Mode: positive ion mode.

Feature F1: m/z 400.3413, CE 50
S (40-100%):
85.0283 [C4H5O2+]
W (0-10%):
60.0807 [C3H10N+] / 400.3395 [precursor]
Annotation: The ion is C23H46NO4+. Likely class: Fatty Acyls. (p = 1.00). It comes off at 1.4 min.

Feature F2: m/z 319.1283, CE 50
S (40-100%):
241.0968 [C14H13N2O2+] / 255.1124 [C15H15N2O2+] / 256.0970 [C15H14NO3+] / 283.1078 [C16H15N2O3+]
M (10-40%):
162.0556 [C9H8NO2+] / 182.0956 [C13H12N+] / 198.0792 [C12H10N2O+•] / 210.0909 [C14H12NO+] / 212.0959 / 213.1036 / 226.0737 [C13H10N2O2+•] / 227.1172 [C14H15N2O+] / 228.1027 / 229.0997 / 240.0886 [C14H12N2O2+•] / 284.0921 [C16H14NO4+] / 302.1031
W (0-10%):
121.8472
Annotation: C16H19N2O5+; most likely C16H18N2O5 as [M+H]+. No structure assigned. (p = 0.82). It comes off at 1.6 min.
Chance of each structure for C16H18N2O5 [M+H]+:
C=CC1=C(C)C(=O)NC1=CC1(O)NC(=O)C(CCC(=O)O)=C1C (0.16)
C=CC1=C(C)C(=O)NC1(O)C=C1NC(=O)C(CCC(=O)O)=C1C (0.15)
C=CC1=C(C)C(O)(C=C2NC(=O)C(CCC(=O)O)=C2C)NC1=O (0.12)
C=CC1=C(C)C(=CC2(O)NC(=O)C(CCC(=O)O)=C2C)NC1=O (0.12)
not listed (0.45)

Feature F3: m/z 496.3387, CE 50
S (40-100%):
86.0964 [C5H12N+] / 104.1069 [C5H14NO+] / 184.0732 [C5H15NO4P+]
M (10-40%):
60.0808 [C3H10N+] / 124.9998 [C2H6O4P+]
W (0-10%):
57.0699 [C4H9+] / 71.0729 / 89.0596 / 101.9302 / 185.1026 / 306.1055 / 496.3405 [precursor]
Annotation: Fragments are those of a lysophosphatidylcholine. Mass fits LPC 16:0, C24H50NO7P, as [M+H]+. The spectrum gives chain length, not branching or attachment site. It comes off at 1.6 min.

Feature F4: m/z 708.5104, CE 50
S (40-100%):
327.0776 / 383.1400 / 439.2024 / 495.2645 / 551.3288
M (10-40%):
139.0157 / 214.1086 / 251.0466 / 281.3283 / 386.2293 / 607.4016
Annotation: Unassigned. It comes off at 1.5 min.

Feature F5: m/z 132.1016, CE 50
S (40-100%):
86.0963 [C5H12N+]
W (0-10%):
44.0496 [C2H6N+] / 107.1059 / 121.0280 / 132.1019 [precursor]
Annotation: C6H14NO2+; most likely C6H13NO2 as [M+H]+. No structure assigned. Likely class: Carboxylic acids and derivatives. (p = 0.91). It comes off at 1.5 min.
Chance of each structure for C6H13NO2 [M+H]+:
Leucine, CC(C)CC(N)C(=O)O (0.19)
not listed (0.81)

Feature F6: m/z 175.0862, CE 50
S (40-100%):
130.0653 [C9H8N+] / 132.0446 [C8H6NO+] / 157.0767 [C10H9N2+] / 158.0605 [C10H8NO+]
M (10-40%):
64.9970 / 135.0828 / 169.0806
Annotation: The ion is C10H11N2O+. (p = 0.99). It comes off at 1.1 min.

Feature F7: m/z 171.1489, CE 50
S (40-100%):
46.0651 [C2H8N+] / 72.0445 [C3H6NO+] / 89.0709 [C3H9N2O+]
M (10-40%):
55.0542 [C4H7+] / 68.9243 / 91.0306 / 94.0502 / 163.0780 / 171.1495 [precursor]
Annotation: C9H19N2O+; most likely C9H18N2O as [M+H]+. No structure assigned. Likely class: Organic carbonic acids and derivatives. (p = 0.96). It comes off at 1.5 min.
Chance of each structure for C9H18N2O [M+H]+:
3-Cyclohexyl-1,1-dimethylurea, CN(C)C(=O)NC1CCCCC1 (0.19)
not listed (0.81)

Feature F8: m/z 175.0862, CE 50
S (40-100%):
132.0444 [C8H6NO+] / 158.0608 [C10H8NO+]
M (10-40%):
41.9253 / 74.9493
Annotation: C10H11N2O+; most likely C10H10N2O as [M+H]+. No structure assigned. (p = 0.91). It comes off at 1.6 min.

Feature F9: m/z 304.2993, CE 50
S (40-100%):
91.0541 [C7H7+] / 304.2997 [precursor]
M (10-40%):
58.0651 [C3H8N+] / 212.2371 [C14H30N+]
Annotation: Benzododecinium, CCCCCCCCCCCC[N+](C)(C)Cc1ccccc1 or a close isomer (C21H38N, [M]+). Likely class: Benzene and substituted derivatives. (p = 0.97). It comes off at 1.4 min.
Chance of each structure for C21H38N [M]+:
Benzododecinium, CCCCCCCCCCCC[N+](C)(C)Cc1ccccc1 (0.97)
not listed (0.03)

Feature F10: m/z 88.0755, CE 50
S (40-100%):
70.0652 [C4H8N+] / 88.0755 [precursor]
M (10-40%):
42.0337 [C2H4N+] / 43.0178 [C2H3O+]
W (0-10%):
56.0495 [C3H6N+]
Annotation: C4H10NO+; most likely C4H9NO as [M+H]+. No structure assigned. (p = 0.92). It comes off at 1.2 min.
Chance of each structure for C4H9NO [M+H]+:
Dimethylacetamide, CC(=O)N(C)C (0.07)
N-ethylacetamide, CCNC(C)=O (0.06)
2-(1-Aziridinyl)ethanol, OCCN1CC1 (0.04)
not listed (0.83)

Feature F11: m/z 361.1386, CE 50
S (40-100%):
285.0863 [C15H13N2O4+] / 301.1175 [C16H17N2O4+] / 361.1396 [precursor]
M (10-40%):
213.1016 [C13H13N2O+] / 214.0740 [C12H10N2O2+•] / 227.0810 [C13H11N2O2+] / 229.0972 [C13H13N2O2+] / 273.0865 [C14H13N2O4+] / 273.1208 / 286.0953 [C15H14N2O4+•] / 287.1027 [C15H15N2O4+]
W (0-10%):
114.9387 / 241.0972 [C14H13N2O2+] / 257.0932 / 355.3516
Annotation: The ion is C18H21N2O6+. (p = 1.00). It comes off at 1.4 min.

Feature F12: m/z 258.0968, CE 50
S (40-100%):
152.0702 [C8H10NO2+] / 180.0663 [C9H10NO3+]
M (10-40%):
88.9421 / 92.0494 [C6H6N+] / 154.0507 / 208.0606 [C10H10NO4+] / 212.0925 [C10H14NO4+] / 213.2045 / 240.0861 [C11H14NO5+]
Annotation: C11H16NO6+; most likely C11H15NO6 as [M+H]+. No structure assigned. Likely class: Carboxylic acids and derivatives. (p = 0.94). It comes off at 1.5 min.
Chance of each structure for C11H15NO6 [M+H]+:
COC(=O)CCC(C#N)(CCC(=O)O)C(=O)OC (in silico) (0.09)
COC(=O)C(CC(=O)O)C1N=CCCC1C(=O)O (0.05)
COC(=O)C1C(C(=O)O)C2CCC1N2C(=O)OC (0.03)
not listed (0.83)

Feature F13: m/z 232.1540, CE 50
S (40-100%):
85.0283 [C4H5O2+]
M (10-40%):
58.0702 / 130.0166 / 147.8130
Annotation: The ion is C11H22NO4+. (p = 1.00). It comes off at 1.2 min.

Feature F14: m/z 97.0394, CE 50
S (40-100%):
97.0395 [precursor]
M (10-40%):
69.0446 [C3H5N2+]
W (0-10%):
42.0338 [C2H4N+] / 95.0238
Annotation: C4H5N2O+; most likely C4H4N2O as [M+H]+. No structure assigned. (p = 0.98). It comes off at 1.6 min.
Chance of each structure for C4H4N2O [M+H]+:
1H-imidazole-5-carbaldehyde, O=Cc1cnc[nH]1 (0.49)
not listed (0.51)

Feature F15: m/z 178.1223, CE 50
S (40-100%):
163.0990 [C10H13NO+•]
M (10-40%):
107.0490 [C7H7O+] / 178.1222 [precursor]
W (0-10%):
57.0574 / 59.8969 / 71.0533
Annotation: The ion is C11H16NO+. (p = 0.99). It comes off at 1.6 min.

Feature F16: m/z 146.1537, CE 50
S (40-100%):
86.0965 [C5H12N+] / 146.1543 [precursor]
M (10-40%):
40.9615 / 44.0495 [C2H6N+]
Annotation: C8H20NO+; most likely C8H19NO as [M+H]+. No structure assigned. (p = 0.96). It comes off at 1.7 min.
Chance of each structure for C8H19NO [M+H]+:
2-(Diisopropylamino)ethanol, CC(C)N(CCO)C(C)C (0.11)
not listed (0.89)

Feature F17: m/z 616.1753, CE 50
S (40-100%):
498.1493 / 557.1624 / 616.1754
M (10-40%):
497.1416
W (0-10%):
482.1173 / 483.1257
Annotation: Not annotated. It comes off at 1.8 min.

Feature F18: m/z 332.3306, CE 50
S (40-100%):
58.0651 [C3H8N+] / 91.0541 [C7H7+] / 332.3309 [precursor]
M (10-40%):
240.2684 [C16H34N+]
Annotation: Benzyl-dimethyl-tetradecylammonium, CCCCCCCCCCCCCC[N+](C)(C)Cc1ccccc1 or a close isomer (C23H42N, [M]+). Likely class: Benzene and substituted derivatives. (p = 0.97). It comes off at 1.3 min.
Chance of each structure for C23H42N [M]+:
Benzyl-dimethyl-tetradecylammonium, CCCCCCCCCCCCCC[N+](C)(C)Cc1ccccc1 (0.97)
not listed (0.03)

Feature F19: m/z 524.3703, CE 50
S (40-100%):
86.0964 [C5H12N+] / 104.1070 [C5H14NO+] / 124.9998 [C2H6O4P+] / 184.0734 [C5H15NO4P+]
M (10-40%):
69.8857
Annotation: lysophosphatidylcholine; LPC 18:0; C26H54NO7P; [M+H]+. It comes off at 1.6 min.

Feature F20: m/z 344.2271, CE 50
S (40-100%):
85.0282 [C4H5O2+] / 89.0600 [C4H9O2+ (*CCOCCO)] / 133.0860 [C6H13O3+ (*CCOCCOCCO)]
M (10-40%):
61.9841 / 109.0269 / 239.9268 / 260.9825
Annotation: heptaethylene glycol, OCCOCCOCCOCCOCCOCCOCCO; C14H30O8, [M+NH4]+. No standard was run. Likely class: Organooxygen compounds. (p = 0.90). It comes off at 1.4 min.
Chance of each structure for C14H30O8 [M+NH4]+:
heptaethylene glycol, OCCOCCOCCOCCOCCOCCOCCO (0.90)
not listed (0.10)

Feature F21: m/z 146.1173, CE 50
S (40-100%):
44.0494 [C2H6N+] / 86.0964 [C5H12N+]
M (10-40%):
72.0807 [C4H10N+]
W (0-10%):
74.0165 / 76.9648
Annotation: The ion is C7H16NO2+. (p = 1.00). It comes off at 1.6 min.

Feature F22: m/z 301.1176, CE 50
S (40-100%):
255.1124 [C15H15N2O2+]
M (10-40%):
164.1126 / 180.1132 / 211.0866 [C13H11N2O+] / 227.0835 / 227.1173 [C14H15N2O+] / 240.0914 / 241.0977 [C14H13N2O2+] / 283.1080 [C16H15N2O3+]
W (0-10%):
152.8942
Annotation: C16H17N2O4+; most likely C16H16N2O4 as [M+H]+. No structure assigned. (p = 0.92). It comes off at 1.6 min.

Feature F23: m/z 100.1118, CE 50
S (40-100%):
100.1119 [precursor]
M (10-40%):
55.0543 [C4H7+] / 83.0855 [C6H11+]
Annotation: The ion is C6H14N+. (p = 1.00). It comes off at 1.1 min.

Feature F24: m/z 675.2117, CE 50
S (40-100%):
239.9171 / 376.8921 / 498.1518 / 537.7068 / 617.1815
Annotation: Unassigned. It comes off at 1.7 min.

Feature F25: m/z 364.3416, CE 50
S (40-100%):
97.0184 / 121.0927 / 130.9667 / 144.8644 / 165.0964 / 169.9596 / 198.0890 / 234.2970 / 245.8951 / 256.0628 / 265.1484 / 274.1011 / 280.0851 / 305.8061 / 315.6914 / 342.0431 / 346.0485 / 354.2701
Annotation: No confident match or formula. It comes off at 1.3 min.

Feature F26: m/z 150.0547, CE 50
S (40-100%):
94.0650 [C6H8N+] / 150.0548 [precursor]
M (10-40%):
67.0541 [C5H7+] / 122.0599 [C7H8NO+]
W (0-10%):
53.0385 [C4H5+] / 65.0385 [C5H5+] / 79.0539 [C6H7+] / 95.0489 / 106.0650 [C7H8N+]
Annotation: The ion is C8H8NO2+. Likely class: Pyridines and derivatives. (p = 1.00). It comes off at 1.8 min.

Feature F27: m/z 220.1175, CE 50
S (40-100%):
90.0548 [C3H8NO2+]
M (10-40%):
72.0446 [C3H6NO+] / 85.0650 [C5H9O+] / 98.0236 [C4H4NO2+] / 116.0343 [C4H6NO3+ (*C(=O)NCCC(=O)O)] / 124.0759 [C7H10NO+] / 184.0970 [C9H14NO3+] / 202.1081 [C9H16NO4+] / 220.1169 [precursor]
W (0-10%):
57.0699 [C4H9+] / 59.0492 [C3H7O+] / 67.0545 [C5H7+] / 69.0698 [C5H9+] / 70.0283 [C3H4NO+] / 73.0287 [C3H5O2+] / 95.0491 [C6H7O+] / 103.0753 [C5H11O2+ (*C(O)C(C)(C)CO)] / 142.0861 [C7H12NO2+]
Annotation: [M+H]+ of pantothenic acid (C9H17NO5); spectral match. CC(C)(CO)C(O)C(=O)NCCC(=O)O. Belongs to Organic oxygen compounds / Organooxygen compounds. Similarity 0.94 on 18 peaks. It comes off at 1.7 min.

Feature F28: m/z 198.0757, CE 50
S (40-100%):
92.0496 [C6H6N+] / 120.0445 [C7H6NO+] / 152.0706 [C8H10NO2+]
M (10-40%):
114.1473 / 124.0129 / 138.0549 [C7H8NO2+] / 160.9198 / 180.0660 [C9H10NO3+]
Annotation: C9H12NO4+; most likely C9H11NO4 as [M+H]+. No structure assigned. (p = 0.95). It comes off at 1.4 min.

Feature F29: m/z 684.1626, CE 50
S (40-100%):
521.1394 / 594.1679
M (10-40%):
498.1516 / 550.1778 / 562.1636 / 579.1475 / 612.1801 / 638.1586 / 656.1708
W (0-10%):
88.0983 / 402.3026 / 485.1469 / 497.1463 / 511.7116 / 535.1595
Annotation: No annotation. It comes off at 1.7 min.

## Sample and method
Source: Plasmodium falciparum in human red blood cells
Acquired on: Thermo Orbitrap Exploris 240
Sample metadata: dose: 41 µM; material: red blood cells; strain: PfD7-GFP; time: 8 h; health: infected; chromatography: HILIC; Atlantis Premier BEH Z-HILIC (100 x 2.1mm, 1.7um)
Project: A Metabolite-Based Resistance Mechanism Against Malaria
